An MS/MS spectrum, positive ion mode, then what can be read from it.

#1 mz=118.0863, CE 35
Dominant, 30-100%:
102.0557 [C4H8NO2+ (CH4 lost)] 86.8751 74.0609 [C3H8NO+ (C2H4O lost)] 53.9081
Assignment: The ion is C5H12NO2+. Estimated probability 0.94. RT = 0.5 min

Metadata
Organism or sample type: Mus musculus
Acquired on: Thermo Q Exactive Orbitrap
Health: normal pregnancy (euglycemic)
Time: embryonic day 15
Material: fetal brain
Genotype: wild type dam
Treatment: 13C-glucose infusion of dam for 3 hours
Sample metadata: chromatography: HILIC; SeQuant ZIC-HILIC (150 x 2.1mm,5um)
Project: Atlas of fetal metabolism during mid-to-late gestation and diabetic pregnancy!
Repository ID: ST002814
